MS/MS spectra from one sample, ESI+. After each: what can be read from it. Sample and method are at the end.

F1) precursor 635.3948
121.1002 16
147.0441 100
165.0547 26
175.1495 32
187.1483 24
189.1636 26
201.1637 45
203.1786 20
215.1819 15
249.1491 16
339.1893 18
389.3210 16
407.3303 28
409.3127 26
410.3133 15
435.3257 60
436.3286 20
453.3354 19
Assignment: Ion C39H55O7+, likely [M+H]+ of C39H54O7; structure open. (p = 0.95). RT = 7.2 min.
Peaks:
  453.3354 C30H45O3+ (C9H10O4 lost)
  435.3257 C30H43O2+
  407.3303 C29H43O+
  389.3210 C29H41+
  249.1491 C15H21O3+
  203.1786 C15H23+
  201.1637 C15H21+
  189.1636 C14H21+
  187.1483 C14H19+
  165.0547 C9H9O3+
  147.0441 C9H7O2+

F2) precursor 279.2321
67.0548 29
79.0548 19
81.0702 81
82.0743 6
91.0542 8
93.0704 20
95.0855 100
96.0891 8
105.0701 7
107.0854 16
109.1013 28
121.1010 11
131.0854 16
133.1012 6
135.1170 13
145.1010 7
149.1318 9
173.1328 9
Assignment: Composition C18H31O2+; not identified further. (p = 1.00). RT = 7.0 min.
Peaks:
  149.1318 C11H17+ (C7H14O2 lost)
  145.1010 C11H13+ (C7H18O2 lost)
  135.1170 C10H15+ (C8H16O2 lost)
  133.1012 C10H13+ (C8H18O2 lost)
  131.0854 C10H11+ (C8H20O2 lost)
  121.1010 C9H13+ (C9H18O2 lost)
  109.1013 C8H13+ (C10H18O2 lost)
  107.0854 C8H11+ (C10H20O2 lost)
  105.0701 C8H9+ (C10H22O2 lost)
  95.0855 C7H11+ (C11H20O2 lost)
  93.0704 C7H9+ (C11H22O2 lost)
  91.0542 C7H7+ (C11H24O2 lost)
  81.0702 C6H9+ (C12H22O2 lost)
  79.0548 C6H7+
  67.0548 C5H7+

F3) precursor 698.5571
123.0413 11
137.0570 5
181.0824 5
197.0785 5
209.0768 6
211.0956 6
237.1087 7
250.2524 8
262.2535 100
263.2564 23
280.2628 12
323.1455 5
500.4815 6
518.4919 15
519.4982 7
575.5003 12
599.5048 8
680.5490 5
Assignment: Ion C40H76NO8+, likely [M+H]+ of C40H75NO8; structure open. Likely class: Sphingolipids. (p = 0.93). RT = 10.1 min.
Peaks:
  680.5490 C40H74NO7+ (H2O lost)
  599.5048 C39H67O4+ (CH9NO4 lost)
  518.4919 C34H64NO2+ (C6H12O6 lost)
  500.4815 C34H62NO+ (C6H14O7 lost)
  280.2628 C18H34NO+
  262.2535 C18H32N+
  250.2524 C17H32N+
  211.0956 C11H15O4+

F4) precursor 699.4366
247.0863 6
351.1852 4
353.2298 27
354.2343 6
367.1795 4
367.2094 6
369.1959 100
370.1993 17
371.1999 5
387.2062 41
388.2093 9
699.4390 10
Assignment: Unassigned. RT = 5.2 min

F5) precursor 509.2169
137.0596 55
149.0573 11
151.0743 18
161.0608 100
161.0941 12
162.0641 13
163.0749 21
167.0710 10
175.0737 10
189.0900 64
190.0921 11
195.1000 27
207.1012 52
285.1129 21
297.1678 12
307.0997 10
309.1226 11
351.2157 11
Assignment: No annotation. RT = 4.4 min

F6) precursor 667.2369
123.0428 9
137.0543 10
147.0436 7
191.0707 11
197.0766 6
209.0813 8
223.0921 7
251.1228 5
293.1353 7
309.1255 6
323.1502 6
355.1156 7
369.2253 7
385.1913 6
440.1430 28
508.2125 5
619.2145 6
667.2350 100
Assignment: Unassigned. RT = 4.8 min

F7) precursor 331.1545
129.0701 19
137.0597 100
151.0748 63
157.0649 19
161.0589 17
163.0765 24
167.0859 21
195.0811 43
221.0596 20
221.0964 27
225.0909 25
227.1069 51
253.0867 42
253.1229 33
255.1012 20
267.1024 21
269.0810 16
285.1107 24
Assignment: Composition C19H23O5+; not identified further. (p = 1.00). RT = 4.4 min.
Peaks:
  269.0810 C16H13O4+ (C3H10O lost)
  267.1024 C17H15O3+ (C2H8O2 lost)
  255.1012 C16H15O3+ (C3H8O2 lost)
  253.1229 C17H17O2+ (C2H6O3 lost)
  253.0867 C16H13O3+ (C3H10O2 lost)
  227.1069 C15H15O2+ (C4H8O3 lost)
  225.0909 C15H13O2+ (C4H10O3 lost)
  221.0964 C16H13O+ (C3H10O4 lost)
  195.0811 C14H11O+ (C5H12O4 lost)
  167.0859 C13H11+ (C6H12O5 lost)
  161.0589 C10H9O2+ (C9H14O3 lost)
  157.0649 C11H9O+ (C8H14O4 lost)
  151.0748 C9H11O2+ (C10H12O3 lost)
  129.0701 C10H9+

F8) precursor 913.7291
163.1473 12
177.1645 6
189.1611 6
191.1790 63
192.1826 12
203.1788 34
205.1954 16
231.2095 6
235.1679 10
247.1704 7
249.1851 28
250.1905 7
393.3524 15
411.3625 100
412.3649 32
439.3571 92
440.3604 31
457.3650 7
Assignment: Composition C60H97O6+; not identified further. (p = 0.96). RT = 8.3 min.
Peaks:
  439.3571 C30H47O2+
  411.3625 C29H47O+
  393.3524 C29H45+
  249.1851 C16H25O2+
  247.1704 C16H23O2+
  205.1954 C15H25+
  203.1788 C15H23+
  191.1790 C14H23+
  177.1645 C13H21+
  163.1473 C12H19+

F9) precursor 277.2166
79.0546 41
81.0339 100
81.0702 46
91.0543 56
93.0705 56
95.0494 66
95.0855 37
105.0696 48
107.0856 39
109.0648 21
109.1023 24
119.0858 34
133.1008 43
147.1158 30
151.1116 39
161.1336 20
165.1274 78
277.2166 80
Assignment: Composition C18H29O2+; not identified further. (p = 1.00). RT = 7.2 min.
Peaks:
  277.2166 C18H29O2+ precursor
  165.1274 C11H17O+ (C7H12O lost)
  151.1116 C10H15O+ (C8H14O lost)
  133.1008 C10H13+ (C8H16O2 lost)
  119.0858 C9H11+ (C9H18O2 lost)
  109.0648 C7H9O+ (C11H20O lost)
  107.0856 C8H11+ (C10H18O2 lost)
  105.0696 C8H9+ (C10H20O2 lost)
  95.0855 C7H11+ (C11H18O2 lost)
  95.0494 C6H7O+ (C12H22O lost)
  93.0705 C7H9+ (C11H20O2 lost)
  91.0543 C7H7+ (C11H22O2 lost)
  81.0702 C6H9+ (C12H20O2 lost)
  81.0339 C5H5O+ (C13H24O lost)
  79.0546 C6H7+ (C12H22O2 lost)

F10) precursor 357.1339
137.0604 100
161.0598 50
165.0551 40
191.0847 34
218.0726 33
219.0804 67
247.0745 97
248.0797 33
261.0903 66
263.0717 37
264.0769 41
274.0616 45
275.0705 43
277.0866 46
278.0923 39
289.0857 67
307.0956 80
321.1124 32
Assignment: Composition C20H21O6+; not identified further. (p = 1.00). RT = 4.7 min.
Peaks:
  321.1124 C20H17O4+ (2 H2O lost)
  307.0956 C19H15O4+ (CH6O2 lost)
  289.0857 C19H13O3+ (CH8O3 lost)
  277.0866 C18H13O3+ (C2H8O3 lost)
  275.0705 C18H11O3+ (C2H10O3 lost)
  274.0616 C18H10O3+•
  263.0717 C17H11O3+ (C3H10O3 lost)
  261.0903 C18H13O2+ (C2H8O4 lost)
  247.0745 C17H11O2+ (C3H10O4 lost)
  219.0804 C16H11O+ (C4H10O5 lost)
  218.0726 C16H10O+•
  191.0847 C15H11+ (C5H10O6 lost)
  165.0551 C9H9O3+ (C11H12O3 lost)
  161.0598 C10H9O2+ (C10H12O4 lost)

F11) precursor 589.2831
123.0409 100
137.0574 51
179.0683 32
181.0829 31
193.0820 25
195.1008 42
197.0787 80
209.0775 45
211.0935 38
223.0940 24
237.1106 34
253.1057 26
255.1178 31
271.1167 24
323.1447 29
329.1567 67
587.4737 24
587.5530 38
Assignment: Not annotated. RT = 12.5 min

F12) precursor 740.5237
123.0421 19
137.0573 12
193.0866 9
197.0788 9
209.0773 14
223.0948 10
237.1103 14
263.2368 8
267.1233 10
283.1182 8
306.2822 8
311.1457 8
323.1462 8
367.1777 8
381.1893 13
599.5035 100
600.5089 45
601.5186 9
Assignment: Fragments are those of a phosphatidylethanolamine. Mass fits PE 36:4, C41H74NO8P, as [M+H]+. RT = 8.6 min.
Peaks:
  601.5186 C39H69O4+ (C2H6NO4P lost)
  599.5035 C39H67O4+ (C2H8NO4P lost)
  267.1233 C14H19O5+
  263.2368 C18H31O+
  193.0866 C11H13O3+

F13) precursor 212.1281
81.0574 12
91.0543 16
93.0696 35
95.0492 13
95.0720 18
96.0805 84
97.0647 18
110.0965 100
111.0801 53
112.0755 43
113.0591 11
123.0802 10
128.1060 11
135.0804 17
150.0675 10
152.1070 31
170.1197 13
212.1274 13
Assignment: Composition C11H18NO3+; not identified further. (p = 0.99). RT = 13.1 min.
Peaks:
  212.1274 C11H18NO3+ precursor
  152.1070 C9H14NO+ (C2H4O2 lost)
  150.0675 C9H10O2+•
  135.0804 C9H11O+ (C2H7NO2 lost)
  123.0802 C8H11O+ (C3H7NO2 lost)
  113.0591 C6H9O2+ (C5H9NO lost)
  112.0755 C6H10NO+ (C5H8O2 lost)
  111.0801 C7H11O+ (C4H7NO2 lost)
  110.0965 C7H12N+ (C4H6O3 lost)
  97.0647 C6H9O+ (C5H9NO2 lost)
  96.0805 C6H10N+ (C5H8O3 lost)
  95.0492 C6H7O+ (C5H11NO2 lost)
  93.0696 C7H9+ (C4H9NO3 lost)
  91.0543 C7H7+ (C4H11NO3 lost)

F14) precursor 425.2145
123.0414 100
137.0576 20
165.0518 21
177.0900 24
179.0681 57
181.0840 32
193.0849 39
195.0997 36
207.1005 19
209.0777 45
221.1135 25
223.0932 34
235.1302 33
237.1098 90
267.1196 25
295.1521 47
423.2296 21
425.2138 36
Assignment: Ion C20H34NaO8+, likely [M+Na]+ of C20H34O8; structure open. (p = 0.90). RT = 12.4 min.
Peaks:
  425.2138 C20H34NaO8+ precursor
  295.1521 C14H24NaO5+ (C6H10O3 lost)
  267.1196 C12H20NaO5+ (C8H14O3 lost)
  235.1302 C12H20NaO3+ (C8H14O5 lost)
  223.0932 C10H16NaO4+
  195.0997 C9H16NaO3+
  181.0840 C8H14NaO3+
  179.0681 C8H12NaO3+
  165.0518 C7H10NaO3+

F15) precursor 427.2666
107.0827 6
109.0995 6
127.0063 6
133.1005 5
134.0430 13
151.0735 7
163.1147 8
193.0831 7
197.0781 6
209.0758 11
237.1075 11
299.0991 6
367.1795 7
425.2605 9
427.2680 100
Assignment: Not annotated. RT = 5.0 min

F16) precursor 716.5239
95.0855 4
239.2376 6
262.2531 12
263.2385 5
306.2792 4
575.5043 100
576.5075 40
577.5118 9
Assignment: Lipid: PE 34:2 (C39H74NO8P, [M+H]+). Only the total of carbons and double bonds is known. RT = 9.8 min.
Peaks:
  575.5043 C37H67O4+ (C2H8NO4P lost)
  306.2792 C20H36NO+
  262.2531 C18H32N+
  239.2376 C16H31O+
  95.0855 C7H11+

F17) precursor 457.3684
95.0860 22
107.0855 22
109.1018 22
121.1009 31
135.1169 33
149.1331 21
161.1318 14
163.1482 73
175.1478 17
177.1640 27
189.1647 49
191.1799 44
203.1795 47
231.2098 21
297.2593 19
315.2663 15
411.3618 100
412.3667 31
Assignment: Ion C30H49O3+, likely [M+H]+ of C30H48O3; structure open. (p = 0.94). RT = 8.3 min.
Possible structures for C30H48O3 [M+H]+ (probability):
  Oleanolic acid, CC1(C)CCC2(C(=O)O)CCC3(C)C(=CCC4C5(C)CCC(O)C(C)(C)C5CCC43C)C2C1: 0.30
  Ursolic acid, CC1CCC2(C(=O)O)CCC3(C)C(=CCC4C5(C)CCC(O)C(C)(C)C5CCC43C)C2C1C: 0.15
  CC(C)=C1CCC2(C(=O)O)CCC3(C)C(CCC4C5(C)CCC(O)C(C)(C)C5CCC43C)C12: 0.08
  28-oxoallobetulin, CC1(C)CCC23CCC4(C)C(CCC5C6(C)CCC(O)C(C)(C)C6CCC54C)C2C1OC3=O: 0.04
  Maprounic acid, CC1(C)CCC2(C(=O)O)CC=C3C(C)(CCC4C3(C)CCC3C(C)(C)C(O)CCC43C)C2C1: 0.03
  none of these: 0.40
Peaks:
  411.3618 C29H47O+ (CH2O2 lost)
  297.2593 C22H33+ (C8H16O3 lost)
  231.2098 C17H27+
  203.1795 C15H23+
  191.1799 C14H23+
  189.1647 C14H21+
  177.1640 C13H21+
  175.1478 C13H19+
  163.1482 C12H19+
  161.1318 C12H17+
  149.1331 C11H17+
  135.1169 C10H15+
  121.1009 C9H13+
  109.1018 C8H13+
  107.0855 C8H11+
  95.0860 C7H11+

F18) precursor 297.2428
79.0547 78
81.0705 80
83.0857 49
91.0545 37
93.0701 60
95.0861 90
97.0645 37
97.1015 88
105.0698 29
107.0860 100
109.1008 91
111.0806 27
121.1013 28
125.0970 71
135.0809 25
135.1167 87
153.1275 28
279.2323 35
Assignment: Composition C18H33O3+; not identified further. (p = 1.00). RT = 7.5 min.
Peaks:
  279.2323 C18H31O2+ (H2O lost)
  153.1275 C10H17O+ (C8H16O2 lost)
  135.1167 C10H15+ (C8H18O3 lost)
  135.0809 C9H11O+ (C9H22O2 lost)
  125.0970 C8H13O+ (C10H20O2 lost)
  121.1013 C9H13+ (C9H20O3 lost)
  111.0806 C7H11O+ (C11H22O2 lost)
  109.1008 C8H13+ (C10H20O3 lost)
  107.0860 C8H11+ (C10H22O3 lost)
  105.0698 C8H9+ (C10H24O3 lost)
  97.1015 C7H13+
  97.0645 C6H9O+
  95.0861 C7H11+
  93.0701 C7H9+
  91.0545 C7H7+
  83.0857 C6H11+
  81.0705 C6H9+
  79.0547 C6H7+

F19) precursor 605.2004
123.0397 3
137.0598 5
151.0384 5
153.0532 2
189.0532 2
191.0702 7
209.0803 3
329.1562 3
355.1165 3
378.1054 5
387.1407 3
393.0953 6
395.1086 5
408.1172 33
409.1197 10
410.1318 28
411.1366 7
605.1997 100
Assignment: Ion C31H34NaO11+, likely [M+Na]+ of C31H34O11; structure open. (p = 0.91). RT = 4.9 min.
Possible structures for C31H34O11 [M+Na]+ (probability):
  buddlenol A, COc1cc(C(O)C(CO)Oc2c(OC)cc(C3Oc4c(OC)cc(C=CC=O)cc4C3CO)cc2OC)ccc1O: 0.28
  COc1cc(C(=O)C(CO)Oc2c(OC)cc(C3OCC4C(c5ccc(O)c(OC)c5)OCC34)cc2OC)ccc1O (in silico): 0.04
  none of these: 0.68
Peaks:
  605.1997 C31H34NaO11+ precursor
  410.1318 C21H23NaO7+•
  408.1172 C21H21NaO7+•
  395.1086 C20H20NaO7+
  387.1407 C19H24NaO7+
  191.0702 C11H11O3+
  189.0532 C9H10NaO3+
  153.0532 C6H10NaO3+
  151.0384 C8H7O3+

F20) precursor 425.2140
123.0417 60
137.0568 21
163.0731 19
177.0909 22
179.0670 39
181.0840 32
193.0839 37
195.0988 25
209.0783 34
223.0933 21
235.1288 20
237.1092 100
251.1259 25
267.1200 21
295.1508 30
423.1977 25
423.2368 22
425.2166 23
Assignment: Ion C20H34NaO8+, likely [M+Na]+ of C20H34O8; structure open. (p = 0.90). RT = 12.9 min.
Peaks:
  425.2166 C20H34NaO8+ precursor
  295.1508 C14H24NaO5+ (C6H10O3 lost)
  267.1200 C12H20NaO5+ (C8H14O3 lost)
  251.1259 C12H20NaO4+ (C8H14O4 lost)
  223.0933 C10H16NaO4+
  195.0988 C9H16NaO3+
  193.0839 C9H14NaO3+
  181.0840 C8H14NaO3+
  179.0670 C8H12NaO3+
  177.0909 C11H13O2+
  163.0731 C8H12NaO2+

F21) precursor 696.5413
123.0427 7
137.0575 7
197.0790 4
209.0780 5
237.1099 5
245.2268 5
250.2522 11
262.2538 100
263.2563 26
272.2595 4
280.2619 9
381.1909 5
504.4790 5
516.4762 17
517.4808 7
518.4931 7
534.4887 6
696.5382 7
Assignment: Ion C40H74NO8+, likely [M+H]+ of C40H73NO8; structure open. Likely class: Sphingolipids. (p = 0.95). RT = 9.8 min.
Peaks:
  696.5382 C40H74NO8+ precursor
  534.4887 C34H64NO3+ (C6H10O5 lost)
  518.4931 C34H64NO2+ (C6H10O6 lost)
  516.4762 C34H62NO2+ (C6H12O6 lost)
  504.4790 C33H62NO2+ (C7H12O6 lost)
  381.1909 C20H29O7+
  272.2595 C16H34NO2+
  262.2538 C18H32N+
  250.2522 C17H32N+
  245.2268 C18H29+

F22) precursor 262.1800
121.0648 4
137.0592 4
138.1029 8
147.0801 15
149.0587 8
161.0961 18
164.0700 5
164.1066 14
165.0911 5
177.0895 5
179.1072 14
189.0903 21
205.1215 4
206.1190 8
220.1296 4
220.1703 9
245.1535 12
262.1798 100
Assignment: Composition C16H24NO2+; not identified further. (p = 0.98). RT = 13.2 min.
Peaks:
  262.1798 C16H24NO2+ precursor
  245.1535 C16H21O2+ (NH3 lost)
  220.1703 C14H22NO+ (C2H2O lost)
  205.1215 C13H17O2+ (C3H7N lost)
  189.0903 C12H13O2+ (C4H11N lost)
  179.1072 C11H15O2+ (C5H9N lost)
  165.0911 C10H13O2+ (C6H11N lost)
  164.1066 C10H14NO+ (C6H10O lost)
  164.0700 C9H10NO2+ (C7H14 lost)
  161.0961 C11H13O+ (C5H11NO lost)
  147.0801 C10H11O+ (C6H13NO lost)
  121.0648 C8H9O+ (C8H15NO lost)

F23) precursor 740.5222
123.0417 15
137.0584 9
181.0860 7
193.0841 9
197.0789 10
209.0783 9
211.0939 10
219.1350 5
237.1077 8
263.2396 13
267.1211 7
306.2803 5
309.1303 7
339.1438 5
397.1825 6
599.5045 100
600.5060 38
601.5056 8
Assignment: Lipid: PE 36:4 (C41H74NO8P, [M+H]+). Only the total of carbons and double bonds is known. RT = 7.7 min.
Peaks:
  599.5045 C39H67O4+ (C2H8NO4P lost)
  306.2803 C20H36NO+
  181.0860 C10H13O3+

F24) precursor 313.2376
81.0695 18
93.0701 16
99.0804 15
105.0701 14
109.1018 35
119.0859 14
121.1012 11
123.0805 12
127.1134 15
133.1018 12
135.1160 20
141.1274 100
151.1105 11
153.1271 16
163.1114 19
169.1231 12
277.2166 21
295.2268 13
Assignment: Composition C18H33O4+; not identified further. (p = 1.00). RT = 5.5 min.
Peaks:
  295.2268 C18H31O3+ (H2O lost)
  277.2166 C18H29O2+ (2 H2O lost)
  169.1231 C10H17O2+ (C8H16O2 lost)
  163.1114 C11H15O+ (C7H18O3 lost)
  153.1271 C10H17O+ (C8H16O3 lost)
  141.1274 C9H17O+ (C9H16O3 lost)
  135.1160 C10H15+ (C8H18O4 lost)
  133.1018 C10H13+ (C8H20O4 lost)
  123.0805 C8H11O+ (C10H22O3 lost)
  121.1012 C9H13+ (C9H20O4 lost)
  119.0859 C9H11+ (C9H22O4 lost)
  109.1018 C8H13+
  105.0701 C8H9+
  99.0804 C6H11O+
  93.0701 C7H9+
  81.0695 C6H9+

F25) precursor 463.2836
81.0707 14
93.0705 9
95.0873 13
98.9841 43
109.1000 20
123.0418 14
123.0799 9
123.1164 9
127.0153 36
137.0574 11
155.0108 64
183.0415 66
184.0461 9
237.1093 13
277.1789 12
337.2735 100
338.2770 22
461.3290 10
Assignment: Ion C23H44O7P+, likely [M+H]+ of C23H43O7P; structure open. (p = 0.92). RT = 7.6 min.
Possible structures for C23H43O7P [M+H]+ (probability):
  CCCCCC=CCC=CCCCCCCCC(=O)OCC(O)COP(=O)(O)OCC: 0.50
  CCCCCC=CCC=CCCCCCCCC(=O)OC(CO)COP(=O)(O)OCC (in silico): 0.03
  none of these: 0.47
Peaks:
  337.2735 C21H37O3+ (C2H7O4P lost)
  183.0415 C5H12O5P+
  155.0108 C3H8O5P+
  127.0153 C2H8O4P+
  123.1164 C9H15+
  123.0799 C8H11O+
  98.9841 H4O4P+
  93.0705 C7H9+
  81.0707 C6H9+

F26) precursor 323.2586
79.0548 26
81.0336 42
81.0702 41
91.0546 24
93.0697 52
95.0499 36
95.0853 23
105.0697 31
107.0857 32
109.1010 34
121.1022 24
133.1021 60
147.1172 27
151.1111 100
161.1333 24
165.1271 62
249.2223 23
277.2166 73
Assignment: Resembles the [M+H]+ spectrum of FA 18:3;O (m/z 295.2268); the precursor differs by +C2H4. (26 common, 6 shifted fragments) Ion C20H35O3+, neutral C20H34O3. The scaffold is a hypothesis. RT = 8.4 min.
Peaks:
  277.2166 C18H29O2+ (C2H6O lost)
  249.2223 C17H29O+ (C3H6O2 lost)
  165.1271 C11H17O+ (C9H18O2 lost)
  161.1333 C12H17+ (C8H18O3 lost)
  151.1111 C10H15O+ (C10H20O2 lost)
  147.1172 C11H15+ (C9H20O3 lost)
  133.1021 C10H13+ (C10H22O3 lost)
  121.1022 C9H13+
  109.1010 C8H13+
  107.0857 C8H11+
  105.0697 C8H9+
  95.0853 C7H11+
  95.0499 C6H7O+
  93.0697 C7H9+
  91.0546 C7H7+
  81.0702 C6H9+
  81.0336 C5H5O+
  79.0548 C6H7+

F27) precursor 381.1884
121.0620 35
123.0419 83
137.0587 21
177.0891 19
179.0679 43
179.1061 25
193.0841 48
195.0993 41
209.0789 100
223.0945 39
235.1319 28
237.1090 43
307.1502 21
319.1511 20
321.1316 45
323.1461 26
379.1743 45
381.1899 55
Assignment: Ion C18H30NaO7+, likely [M+Na]+ of C18H30O7; structure open. (p = 0.92). RT = 12.4 min.
Peaks:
  381.1899 C18H30NaO7+ precursor
  323.1461 C15H24NaO6+ (C3H6O lost)
  321.1316 C15H22NaO6+ (C3H8O lost)
  319.1511 C16H24NaO5+ (C2H6O2 lost)
  235.1319 C14H19O3+ (C4H11NaO4 lost)
  223.0945 C10H16NaO4+ (C8H14O3 lost)
  195.0993 C9H16NaO3+ (C9H14O4 lost)
  193.0841 C9H14NaO3+ (C9H16O4 lost)
  179.1061 C11H15O2+
  179.0679 C8H12NaO3+
  177.0891 C9H14NaO2+
  121.0620 C6H10NaO+

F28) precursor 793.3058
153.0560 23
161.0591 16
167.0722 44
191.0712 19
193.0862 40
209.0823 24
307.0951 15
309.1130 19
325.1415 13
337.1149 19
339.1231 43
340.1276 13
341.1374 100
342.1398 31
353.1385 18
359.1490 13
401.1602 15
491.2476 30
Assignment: Unassigned. RT = 4.8 min

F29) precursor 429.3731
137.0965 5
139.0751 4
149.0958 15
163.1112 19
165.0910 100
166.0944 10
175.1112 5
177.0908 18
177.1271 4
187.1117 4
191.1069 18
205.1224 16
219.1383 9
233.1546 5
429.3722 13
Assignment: Ion C29H49O2+, likely [M+H]+ of C29H48O2; structure open. Likely class: Prenol lipids. (p = 0.73). RT = 10.4 min.
Possible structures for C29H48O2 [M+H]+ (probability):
  C=C(C)CCCC(C)CCCC(C)CCCC1(C)CCc2c(C)c(O)c(C)c(C)c2O1: 0.30
  C=C(C)C(CCC(C)CCCC(C)C)CCC1(C)CCc2c(C)c(O)c(C)c(C)c2O1: 0.03
  none of these: 0.67
Peaks:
  429.3722 C29H49O2+ precursor
  233.1546 C15H21O2+ (C14H28 lost)
  219.1383 C14H19O2+
  205.1224 C13H17O2+
  191.1069 C12H15O2+
  187.1117 C13H15O+
  177.1271 C12H17O+
  177.0908 C11H13O2+
  175.1112 C12H15O+
  165.0910 C10H13O2+
  163.1112 C11H15O+
  149.0958 C10H13O+
  139.0751 C8H11O2+
  137.0965 C9H13O+

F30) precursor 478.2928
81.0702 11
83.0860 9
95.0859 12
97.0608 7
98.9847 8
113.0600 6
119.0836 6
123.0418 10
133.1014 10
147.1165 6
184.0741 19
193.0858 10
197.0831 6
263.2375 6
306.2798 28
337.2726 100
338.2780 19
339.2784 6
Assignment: Composition C23H45NO7P+; not identified further. (p = 0.99). RT = 6.7 min.
Peaks:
  337.2726 C21H37O3+ (C2H8NO4P lost)
  306.2798 C20H36NO+ (C3H9O6P lost)
  263.2375 C18H31O+
  193.0858 C11H13O3+
  184.0741 C5H15NO4P+
  147.1165 C11H15+
  133.1014 C10H13+
  113.0600 C6H9O2+
  98.9847 H4O4P+
  95.0859 C7H11+
  83.0860 C6H11+
  81.0702 C6H9+

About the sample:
Species named by the depositors: Homo sapiens
Mass spectrometer: maXis
Preparation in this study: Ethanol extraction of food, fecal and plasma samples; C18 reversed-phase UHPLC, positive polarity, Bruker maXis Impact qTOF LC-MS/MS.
Material: pear.A
Extract: ethanol
Method: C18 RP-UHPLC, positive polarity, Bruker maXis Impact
Title: CIAO C18-LC-MS/MS Positive Polarity
